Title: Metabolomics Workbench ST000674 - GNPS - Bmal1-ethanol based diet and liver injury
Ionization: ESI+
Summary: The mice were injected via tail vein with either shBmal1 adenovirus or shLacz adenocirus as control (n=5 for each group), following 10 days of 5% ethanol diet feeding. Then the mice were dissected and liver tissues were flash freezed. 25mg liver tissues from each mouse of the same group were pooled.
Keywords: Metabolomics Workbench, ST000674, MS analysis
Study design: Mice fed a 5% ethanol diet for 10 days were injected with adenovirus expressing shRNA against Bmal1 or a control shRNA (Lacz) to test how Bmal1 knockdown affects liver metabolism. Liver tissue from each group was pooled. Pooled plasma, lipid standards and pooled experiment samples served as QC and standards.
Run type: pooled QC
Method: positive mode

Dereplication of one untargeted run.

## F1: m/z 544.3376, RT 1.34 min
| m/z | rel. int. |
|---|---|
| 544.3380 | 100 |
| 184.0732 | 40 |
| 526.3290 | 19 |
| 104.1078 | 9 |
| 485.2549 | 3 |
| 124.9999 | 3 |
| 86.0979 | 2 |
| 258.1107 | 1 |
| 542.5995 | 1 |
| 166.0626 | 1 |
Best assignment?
Lipid: LPC 20:4 (C28H50NO7P, [M+H]+).
Peak formulas, by exact mass: 544.3380 C28H51NO7P+ (precursor); 526.3290 C28H49NO6P+ loss of H2O; 184.0732 C5H15NO4P+; 124.9999 C2H6O4P+; 104.1078 C5H14NO+

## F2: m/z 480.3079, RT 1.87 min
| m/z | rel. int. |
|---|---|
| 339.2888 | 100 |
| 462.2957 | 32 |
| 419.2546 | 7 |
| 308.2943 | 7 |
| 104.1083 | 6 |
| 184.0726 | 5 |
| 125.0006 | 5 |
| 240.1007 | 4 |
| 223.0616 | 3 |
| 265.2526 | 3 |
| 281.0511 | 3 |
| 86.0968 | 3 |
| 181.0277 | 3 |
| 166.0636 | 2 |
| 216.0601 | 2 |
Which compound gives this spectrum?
The ion is C23H47NO7P+. Class: Glycerophospholipids.
Peak formulas, by exact mass: 419.2546 C21H40O6P+ loss of C2H7NO; 339.2888 C21H39O3+ loss of C2H8NO4P; 308.2943 C20H38NO+ loss of C3H9O6P; 240.1007 C8H19NO5P+; 125.0006 C2H6O4P+

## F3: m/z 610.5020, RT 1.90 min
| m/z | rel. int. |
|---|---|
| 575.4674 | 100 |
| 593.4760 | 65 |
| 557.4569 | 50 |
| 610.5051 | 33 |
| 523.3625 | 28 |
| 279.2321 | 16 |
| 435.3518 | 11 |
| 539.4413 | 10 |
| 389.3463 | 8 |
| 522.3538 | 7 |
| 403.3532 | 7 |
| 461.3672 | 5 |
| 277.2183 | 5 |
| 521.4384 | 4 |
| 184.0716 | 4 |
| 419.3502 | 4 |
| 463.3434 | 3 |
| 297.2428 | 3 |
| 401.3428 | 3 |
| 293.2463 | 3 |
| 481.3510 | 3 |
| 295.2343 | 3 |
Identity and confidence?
Ion C36H68NO6+, likely [M+NH4]+ of C36H64O6; structure open.
Peak formulas, by exact mass: 610.5051 C36H68NO6+ (precursor); 593.4760 C36H65O6+ loss of NH3; 575.4674 C36H63O5+ loss of H2O + NH3; 557.4569 C36H61O4+ loss of 2 H2O + NH3; 521.4384 C36H57O2+ loss of H11NO4; 279.2321 C18H31O2+; 277.2183 C18H29O2+

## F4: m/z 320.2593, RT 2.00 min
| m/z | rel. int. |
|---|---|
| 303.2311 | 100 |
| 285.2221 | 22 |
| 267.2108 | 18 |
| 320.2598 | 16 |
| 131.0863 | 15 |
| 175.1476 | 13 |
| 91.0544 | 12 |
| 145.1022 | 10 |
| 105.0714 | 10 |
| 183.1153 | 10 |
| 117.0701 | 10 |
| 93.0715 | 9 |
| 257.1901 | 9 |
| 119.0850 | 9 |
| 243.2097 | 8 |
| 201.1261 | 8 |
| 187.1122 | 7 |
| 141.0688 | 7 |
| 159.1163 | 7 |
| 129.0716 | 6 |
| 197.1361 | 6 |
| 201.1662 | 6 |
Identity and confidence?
The ion is C20H34NO2+.
Peak formulas, by exact mass: 320.2598 C20H34NO2+ (precursor); 303.2311 C20H31O2+ loss of NH3; 285.2221 C20H29O+ loss of H2O + NH3; 267.2108 C20H27+ loss of 2 H2O + NH3; 257.1901 C18H25O+ loss of C2H9NO; 175.1476 C13H19+ loss of C7H15NO2; 159.1163 C12H15+ loss of C8H19NO2; 145.1022 C11H13+ loss of C9H21NO2; 131.0863 C10H11+ loss of C10H23NO2; 119.0850 C9H11+; 117.0701 C9H9+; 91.0544 C7H7+

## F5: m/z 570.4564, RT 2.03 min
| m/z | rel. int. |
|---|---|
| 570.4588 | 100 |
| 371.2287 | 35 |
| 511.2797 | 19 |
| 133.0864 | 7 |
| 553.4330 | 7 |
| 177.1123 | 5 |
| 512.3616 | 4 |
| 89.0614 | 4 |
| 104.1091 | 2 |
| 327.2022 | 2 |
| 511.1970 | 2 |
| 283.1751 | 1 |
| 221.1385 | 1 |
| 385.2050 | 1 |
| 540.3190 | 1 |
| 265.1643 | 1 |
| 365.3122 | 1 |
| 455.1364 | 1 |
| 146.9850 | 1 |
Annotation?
Ion C29H64NO9+, likely [M+NH4]+ of C29H60O9; structure open.
Ranked candidates for C29H60O9 [M+NH4]+: CCCCCCCCCCCC(C)OCCOCCOCCOCCOCCOCCOCCOCCO 0.23; CCCCCCCCCCCCCOCCOCCOCCOCCOCCOCCOCCOCCO 0.06; CCCCCCC(CCCCCC)OCCOCCOCCOCCOCCOCCOCCOCCO (in silico) 0.03; none of these 0.68
Peak formulas, by exact mass: 570.4588 C29H64NO9+ (precursor); 553.4330 C29H61O9+ loss of NH3; 371.2287 C16H35O9+ loss of C13H29N; 327.2022 C14H31O8+; 177.1123 C8H17O4+; 133.0864 C6H13O3+

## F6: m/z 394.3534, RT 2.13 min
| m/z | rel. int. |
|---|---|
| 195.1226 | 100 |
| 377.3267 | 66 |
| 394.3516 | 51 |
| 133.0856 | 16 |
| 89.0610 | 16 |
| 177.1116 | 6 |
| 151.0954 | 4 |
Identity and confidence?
Ion C21H48NO5+, likely [M+NH4]+ of C21H44O5; structure open. Class: Organooxygen compounds.
Ranked candidates for C21H44O5 [M+NH4]+: 2-[2-[2-(2-tridecoxyethoxy)ethoxy]ethoxy]ethanol, CCCCCCCCCCCCCOCCOCCOCCOCCO 0.26; 2-[2-[2-[2-(11-methyldodecoxy)ethoxy]ethoxy]ethoxy]ethanol, CC(C)CCCCCCCCCCOCCOCCOCCOCCO 0.03; none of these 0.71
Peak formulas, by exact mass: 394.3516 C21H48NO5+ (precursor); 377.3267 C21H45O5+ loss of NH3; 195.1226 C8H19O5+ loss of C13H29N

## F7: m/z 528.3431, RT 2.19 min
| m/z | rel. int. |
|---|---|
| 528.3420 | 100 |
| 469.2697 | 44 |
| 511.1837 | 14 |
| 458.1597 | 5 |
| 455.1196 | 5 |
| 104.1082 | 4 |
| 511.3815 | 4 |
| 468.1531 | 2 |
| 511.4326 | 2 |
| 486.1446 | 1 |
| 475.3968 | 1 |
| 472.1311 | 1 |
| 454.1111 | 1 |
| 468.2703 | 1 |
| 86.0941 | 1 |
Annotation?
The ion is C26H52NNaO6P+.
Peak formulas, by exact mass: 528.3420 C26H52NNaO6P+ (precursor); 469.2697 C23H43NaO6P+ loss of C3H9N; 104.1082 C5H14NO+

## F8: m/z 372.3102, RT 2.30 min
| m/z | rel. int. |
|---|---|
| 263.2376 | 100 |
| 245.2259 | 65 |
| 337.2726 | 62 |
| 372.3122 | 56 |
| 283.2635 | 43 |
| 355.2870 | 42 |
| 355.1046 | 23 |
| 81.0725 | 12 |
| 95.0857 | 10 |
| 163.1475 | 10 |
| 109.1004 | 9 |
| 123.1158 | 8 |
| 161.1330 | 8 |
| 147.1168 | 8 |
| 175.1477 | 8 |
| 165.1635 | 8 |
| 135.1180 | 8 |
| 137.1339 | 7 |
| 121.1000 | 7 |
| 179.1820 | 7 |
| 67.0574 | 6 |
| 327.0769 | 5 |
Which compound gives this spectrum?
The ion is C21H42NO4+. Class: Fatty Acyls.
Peak formulas, by exact mass: 372.3122 C21H42NO4+ (precursor); 355.2870 C21H39O4+ loss of NH3; 337.2726 C21H37O3+ loss of H2O + NH3; 283.2635 C18H35O2+ loss of C3H7NO2; 263.2376 C18H31O+ loss of C3H11NO3; 245.2259 C18H29+ loss of C3H13NO4; 175.1477 C13H19+ loss of C8H23NO4; 165.1635 C12H21+; 161.1330 C12H17+; 147.1168 C11H15+; 135.1180 C10H15+; 95.0857 C7H11+

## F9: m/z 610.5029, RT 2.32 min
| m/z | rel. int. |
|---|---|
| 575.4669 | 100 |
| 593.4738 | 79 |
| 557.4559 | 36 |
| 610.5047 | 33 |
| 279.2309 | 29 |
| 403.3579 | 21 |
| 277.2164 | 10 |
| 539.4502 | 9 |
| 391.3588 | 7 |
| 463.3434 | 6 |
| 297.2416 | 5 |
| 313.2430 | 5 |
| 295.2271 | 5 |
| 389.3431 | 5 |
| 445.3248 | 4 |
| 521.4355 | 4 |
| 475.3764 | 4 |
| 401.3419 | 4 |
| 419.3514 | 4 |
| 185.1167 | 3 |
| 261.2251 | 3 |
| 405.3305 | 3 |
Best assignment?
Ion C36H68NO6+, likely [M+NH4]+ of C36H64O6; structure open.
Peak formulas, by exact mass: 610.5047 C36H68NO6+ (precursor); 575.4669 C36H63O5+ loss of H2O + NH3; 557.4559 C36H61O4+ loss of 2 H2O + NH3; 539.4502 C36H59O3+ loss of H9NO3; 403.3579 C27H47O2+; 391.3588 C26H47O2+; 389.3431 C26H45O2+; 297.2416 C18H33O3+; 295.2271 C18H31O3+; 277.2164 C18H29O2+

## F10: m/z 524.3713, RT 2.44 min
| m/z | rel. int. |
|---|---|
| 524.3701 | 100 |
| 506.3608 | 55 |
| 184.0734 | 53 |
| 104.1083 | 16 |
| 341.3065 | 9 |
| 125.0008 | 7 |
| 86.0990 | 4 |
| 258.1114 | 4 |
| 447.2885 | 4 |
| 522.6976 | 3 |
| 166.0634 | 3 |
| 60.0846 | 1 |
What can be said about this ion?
Level 3: LPC 18:0 | C26H54NO7P | [M+H]+.
Peak formulas, by exact mass: 524.3701 C26H55NO7P+ (precursor); 506.3608 C26H53NO6P+ loss of H2O; 447.2885 C23H44O6P+ loss of C3H11NO; 341.3065 C21H41O3+ loss of C5H14NO4P; 258.1114 C8H21NO6P+; 184.0734 C5H15NO4P+; 166.0634 C5H13NO3P+; 125.0008 C2H6O4P+

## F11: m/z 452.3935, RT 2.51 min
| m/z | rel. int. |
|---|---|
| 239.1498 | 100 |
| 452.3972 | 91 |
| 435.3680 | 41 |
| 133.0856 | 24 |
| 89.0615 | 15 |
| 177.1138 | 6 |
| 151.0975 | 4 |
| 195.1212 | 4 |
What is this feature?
Ion C24H54NO6+, likely [M+NH4]+ of C24H50O6; structure open. Class: Organooxygen compounds.
Ranked candidates for C24H50O6 [M+NH4]+: CCCCCCCCCCCCCCOCCOCCOCCOCCOCCO 0.43; CCCCCCCCCCCCC(C)OCCOCCOCCOCCOCCO (in silico) 0.05; none of these 0.52
Peak formulas, by exact mass: 452.3972 C24H54NO6+ (precursor); 435.3680 C24H51O6+ loss of NH3; 239.1498 C10H23O6+

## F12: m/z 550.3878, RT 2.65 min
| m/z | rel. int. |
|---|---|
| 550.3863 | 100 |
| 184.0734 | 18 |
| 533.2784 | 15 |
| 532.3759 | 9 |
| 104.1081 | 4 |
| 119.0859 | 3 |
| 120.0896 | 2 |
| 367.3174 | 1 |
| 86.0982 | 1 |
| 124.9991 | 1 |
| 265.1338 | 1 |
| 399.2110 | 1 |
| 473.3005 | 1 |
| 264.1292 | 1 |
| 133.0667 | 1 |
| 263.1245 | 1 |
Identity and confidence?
[M+H]+ of LPC 20:1, C28H56NO7P (rule-based lipid annotation).
Peak formulas, by exact mass: 550.3863 C28H57NO7P+ (precursor); 532.3759 C28H55NO6P+ loss of H2O; 184.0734 C5H15NO4P+; 119.0859 C9H11+; 104.1081 C5H14NO+

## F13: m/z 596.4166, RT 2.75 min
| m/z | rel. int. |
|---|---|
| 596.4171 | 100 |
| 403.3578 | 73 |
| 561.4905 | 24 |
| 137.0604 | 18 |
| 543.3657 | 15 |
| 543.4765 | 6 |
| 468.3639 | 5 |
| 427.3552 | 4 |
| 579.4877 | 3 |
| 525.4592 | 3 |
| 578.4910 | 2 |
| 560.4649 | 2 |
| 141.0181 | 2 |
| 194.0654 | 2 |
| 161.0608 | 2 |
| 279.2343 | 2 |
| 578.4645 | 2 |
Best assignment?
Ion C33H58NO8+, likely [M+NH4]+ of C33H54O8; structure open.
Peak formulas, by exact mass: 596.4171 C33H58NO8+ (precursor); 403.3578 C27H47O2+ loss of C6H11NO6; 137.0604 C8H9O2+

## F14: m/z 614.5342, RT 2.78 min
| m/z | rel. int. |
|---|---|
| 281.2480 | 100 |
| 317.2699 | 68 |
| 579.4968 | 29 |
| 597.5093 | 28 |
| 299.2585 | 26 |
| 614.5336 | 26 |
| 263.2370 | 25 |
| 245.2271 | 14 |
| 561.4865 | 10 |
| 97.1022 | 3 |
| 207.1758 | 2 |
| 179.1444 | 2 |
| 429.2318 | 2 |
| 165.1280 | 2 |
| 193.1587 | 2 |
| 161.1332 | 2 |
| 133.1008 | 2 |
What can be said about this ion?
Ion C36H72NO6+, likely [M+NH4]+ of C36H68O6; structure open.
Peak formulas, by exact mass: 614.5336 C36H72NO6+ (precursor); 597.5093 C36H69O6+ loss of NH3; 579.4968 C36H67O5+ loss of H2O + NH3; 561.4865 C36H65O4+ loss of 2 H2O + NH3; 317.2699 C18H37O4+; 299.2585 C18H35O3+; 281.2480 C18H33O2+; 263.2370 C18H31O+; 245.2271 C18H29+

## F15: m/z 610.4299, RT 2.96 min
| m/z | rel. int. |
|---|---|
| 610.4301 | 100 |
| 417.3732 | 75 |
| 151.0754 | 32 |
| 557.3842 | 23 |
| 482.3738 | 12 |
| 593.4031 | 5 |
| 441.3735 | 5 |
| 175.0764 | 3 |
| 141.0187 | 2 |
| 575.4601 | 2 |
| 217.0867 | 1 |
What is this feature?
Ion C34H60NO8+, likely [M+NH4]+ of C34H56O8; structure open. Class: Prenol lipids.
Ranked candidates for C34H56O8 [M+NH4]+: Cc1c(OC2OC(C(=O)O)C(O)C(O)C2O)cc2c(c1C)OC(C)(CCCC(C)CCCC(C)CCCC(C)C)CC2 (in silico) 0.19; none of these 0.81
Peak formulas, by exact mass: 610.4301 C34H60NO8+ (precursor); 593.4031 C34H57O8+ loss of NH3; 557.3842 C34H53O6+ loss of 2 H2O + NH3; 441.3735 C30H49O2+ loss of C4H11NO6; 417.3732 C28H49O2+ loss of C6H11NO6; 175.0764 C11H11O2+; 151.0754 C9H11O2+

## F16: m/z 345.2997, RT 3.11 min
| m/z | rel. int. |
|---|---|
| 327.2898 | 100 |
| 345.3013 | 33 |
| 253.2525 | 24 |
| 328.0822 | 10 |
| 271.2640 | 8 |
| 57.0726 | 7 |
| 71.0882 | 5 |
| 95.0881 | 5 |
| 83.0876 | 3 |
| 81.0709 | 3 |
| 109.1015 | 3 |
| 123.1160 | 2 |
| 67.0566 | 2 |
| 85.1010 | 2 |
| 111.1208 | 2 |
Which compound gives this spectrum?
The ion is C20H41O4+. Another ion of the same compound would help confirm this.
Peak formulas, by exact mass: 345.3013 C20H41O4+ (precursor); 327.2898 C20H39O3+ loss of H2O; 271.2640 C17H35O2+ loss of C3H6O2; 253.2525 C17H33O+ loss of C3H8O3

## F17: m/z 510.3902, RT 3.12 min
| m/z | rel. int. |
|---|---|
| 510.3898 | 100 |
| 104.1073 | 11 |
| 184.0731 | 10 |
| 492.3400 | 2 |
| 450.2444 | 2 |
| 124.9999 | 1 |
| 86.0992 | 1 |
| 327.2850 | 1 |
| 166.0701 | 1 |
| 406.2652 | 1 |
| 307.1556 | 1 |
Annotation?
C26H56NO6P, seen as [M+H]+: LPC O-18:0. Belongs to ether lysophosphatidylcholine.
Peak formulas, by exact mass: 510.3898 C26H57NO6P+ (precursor); 184.0731 C5H15NO4P+; 124.9999 C2H6O4P+; 104.1073 C5H14NO+

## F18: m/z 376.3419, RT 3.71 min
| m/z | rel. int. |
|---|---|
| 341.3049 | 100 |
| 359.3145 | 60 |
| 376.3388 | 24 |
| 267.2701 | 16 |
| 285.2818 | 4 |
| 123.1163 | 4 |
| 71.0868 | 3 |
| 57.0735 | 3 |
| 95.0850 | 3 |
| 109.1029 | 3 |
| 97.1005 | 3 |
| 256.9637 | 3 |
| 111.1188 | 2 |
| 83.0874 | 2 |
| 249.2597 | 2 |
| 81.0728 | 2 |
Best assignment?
Ion C21H46NO4+, likely [M+NH4]+ of C21H42O4; structure open. Class: Glycerolipids.
Peak formulas, by exact mass: 376.3388 C21H46NO4+ (precursor); 359.3145 C21H43O4+ loss of NH3; 341.3049 C21H41O3+ loss of H2O + NH3; 267.2701 C18H35O+ loss of C3H11NO3

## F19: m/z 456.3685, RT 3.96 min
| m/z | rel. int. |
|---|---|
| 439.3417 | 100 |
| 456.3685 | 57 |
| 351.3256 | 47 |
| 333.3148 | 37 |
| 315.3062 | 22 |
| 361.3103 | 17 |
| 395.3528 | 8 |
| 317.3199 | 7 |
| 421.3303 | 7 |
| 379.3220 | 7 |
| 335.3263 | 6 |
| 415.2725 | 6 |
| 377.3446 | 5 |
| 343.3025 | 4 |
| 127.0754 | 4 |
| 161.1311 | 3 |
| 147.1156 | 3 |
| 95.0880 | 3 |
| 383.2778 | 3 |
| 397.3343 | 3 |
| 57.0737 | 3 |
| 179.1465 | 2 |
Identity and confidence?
Ion C26H50NO5+, likely [M+NH4]+ of C26H46O5; structure open. Class: Fatty Acyls.
Ranked candidates for C26H46O5 [M+NH4]+: CCCCCCCCCCCCCCCCCC=C1CC(CO)(COC(C)=O)OC1=O 0.46; none of these 0.54
Peak formulas, by exact mass: 456.3685 C26H50NO5+ (precursor); 439.3417 C26H47O5+ loss of NH3; 421.3303 C26H45O4+ loss of H2O + NH3; 395.3528 C25H47O3+ loss of CH3NO2; 379.3220 C24H43O3+ loss of C2H7NO2; 377.3446 C25H45O2+ loss of CH5NO3; 361.3103 C24H41O2+ loss of C2H9NO3; 351.3256 C23H43O2+ loss of C3H7NO3; 343.3025 C24H39O+ loss of C2H11NO4; 333.3148 C23H41O+ loss of C3H9NO4; 317.3199 C23H41+ loss of C3H9NO5; 315.3062 C23H39+ loss of C3H11NO5

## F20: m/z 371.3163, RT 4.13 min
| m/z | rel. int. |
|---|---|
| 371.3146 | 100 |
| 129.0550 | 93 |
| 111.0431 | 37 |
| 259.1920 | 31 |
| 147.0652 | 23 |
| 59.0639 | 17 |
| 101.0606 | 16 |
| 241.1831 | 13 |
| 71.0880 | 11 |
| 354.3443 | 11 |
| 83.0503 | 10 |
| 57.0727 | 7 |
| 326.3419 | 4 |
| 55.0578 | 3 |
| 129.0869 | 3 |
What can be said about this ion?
Best ion formula, uncertain: C22H43O4+. Another ion of the same compound would help confirm this.
Peak formulas, by exact mass: 371.3146 C22H43O4+ (precursor); 259.1920 C14H27O4+ loss of C8H16; 147.0652 C6H11O4+; 129.0550 C6H9O3+; 101.0606 C5H9O2+; 83.0503 C5H7O+

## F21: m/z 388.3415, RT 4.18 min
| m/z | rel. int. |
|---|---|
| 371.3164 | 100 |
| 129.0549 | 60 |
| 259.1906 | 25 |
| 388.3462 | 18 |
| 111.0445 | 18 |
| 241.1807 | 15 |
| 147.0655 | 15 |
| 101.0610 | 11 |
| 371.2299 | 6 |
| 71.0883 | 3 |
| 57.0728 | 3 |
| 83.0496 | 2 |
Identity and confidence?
The ion is C22H46NO4+. Class: Fatty Acyls.
Peak formulas, by exact mass: 388.3462 C22H46NO4+ (precursor); 371.3164 C22H43O4+ loss of NH3; 259.1906 C14H27O4+ loss of C8H19N; 147.0655 C6H11O4+; 129.0549 C6H9O3+; 111.0445 C6H7O2+

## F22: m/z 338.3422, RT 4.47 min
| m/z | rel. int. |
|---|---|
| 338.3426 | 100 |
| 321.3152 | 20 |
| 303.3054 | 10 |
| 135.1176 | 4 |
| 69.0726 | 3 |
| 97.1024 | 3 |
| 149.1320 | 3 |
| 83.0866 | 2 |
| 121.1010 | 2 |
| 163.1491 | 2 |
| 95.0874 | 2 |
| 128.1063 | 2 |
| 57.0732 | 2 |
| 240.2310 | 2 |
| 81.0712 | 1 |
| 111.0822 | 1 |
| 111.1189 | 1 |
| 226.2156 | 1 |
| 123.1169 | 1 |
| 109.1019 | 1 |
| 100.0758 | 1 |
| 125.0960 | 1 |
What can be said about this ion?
The ion is C22H44NO+. Class: Fatty Acyls.
Peak formulas, by exact mass: 338.3426 C22H44NO+ (precursor); 321.3152 C22H41O+ loss of NH3; 303.3054 C22H39+ loss of H2O + NH3; 163.1491 C12H19+ loss of C10H25NO; 149.1320 C11H17+ loss of C11H27NO; 135.1176 C10H15+; 125.0960 C8H13O+; 123.1169 C9H15+; 121.1010 C9H13+; 109.1019 C8H13+; 100.0758 C5H10NO+; 97.1024 C7H13+; 83.0866 C6H11+

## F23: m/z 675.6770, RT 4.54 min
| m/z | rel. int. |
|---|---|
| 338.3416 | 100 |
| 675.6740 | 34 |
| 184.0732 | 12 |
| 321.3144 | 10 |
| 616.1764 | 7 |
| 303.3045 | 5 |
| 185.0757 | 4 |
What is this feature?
The ion is C44H87N2O2+.
Peak formulas, by exact mass: 675.6740 C44H87N2O2+ (precursor); 338.3416 C22H44NO+; 321.3144 C22H41O+; 303.3045 C22H39+

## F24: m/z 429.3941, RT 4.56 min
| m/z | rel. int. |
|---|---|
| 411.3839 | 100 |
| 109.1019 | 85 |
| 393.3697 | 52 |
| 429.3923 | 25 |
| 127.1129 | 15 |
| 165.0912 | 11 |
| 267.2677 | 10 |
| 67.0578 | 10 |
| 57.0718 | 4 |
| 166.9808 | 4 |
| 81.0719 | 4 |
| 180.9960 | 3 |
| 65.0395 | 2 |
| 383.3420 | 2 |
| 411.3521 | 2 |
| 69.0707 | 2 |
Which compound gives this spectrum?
Ion C26H53O4+, likely [M+H]+ of C26H52O4; structure open. Class: Fatty Acyls.
Peak formulas, by exact mass: 429.3923 C26H53O4+ (precursor); 411.3839 C26H51O3+ loss of H2O; 267.2677 C18H35O+ loss of C8H18O3; 127.1129 C8H15O+; 109.1019 C8H13+

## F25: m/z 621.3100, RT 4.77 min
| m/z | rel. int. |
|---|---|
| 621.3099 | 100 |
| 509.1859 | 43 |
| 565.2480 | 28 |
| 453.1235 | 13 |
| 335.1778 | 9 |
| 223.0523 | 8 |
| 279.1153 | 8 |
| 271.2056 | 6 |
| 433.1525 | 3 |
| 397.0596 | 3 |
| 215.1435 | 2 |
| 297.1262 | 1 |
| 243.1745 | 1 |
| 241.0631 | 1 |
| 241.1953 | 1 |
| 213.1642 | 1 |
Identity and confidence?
Ion C33H51O7P2+, likely [M+H]+ of C33H50O7P2; structure open. Class: Benzene and substituted derivatives.
Ranked candidates for C33H50O7P2 [M+H]+: CC(C)(C)c1ccc(OP2OCC3(CO2)COP(=O)(Oc2ccc(C(C)(C)C)cc2C(C)(C)C)OC3)c(C(C)(C)C)c1 0.30; CC(C)(C)c1ccc(OP2(=O)OCC3(CO2)COP(=O)(c2ccc(C(C)(C)C)cc2C(C)(C)C)OC3)c(C(C)(C)C)c1 (in silico) 0.04; none of these 0.66
Peak formulas, by exact mass: 621.3099 C33H51O7P2+ (precursor); 565.2480 C29H43O7P2+ loss of C4H8; 509.1859 C25H35O7P2+ loss of C8H16; 453.1235 C21H27O7P2+ loss of C12H24; 397.0596 C17H19O7P2+; 335.1778 C19H28O3P+; 279.1153 C15H20O3P+; 271.2056 C19H27O+; 223.0523 C11H12O3P+; 215.1435 C15H19O+
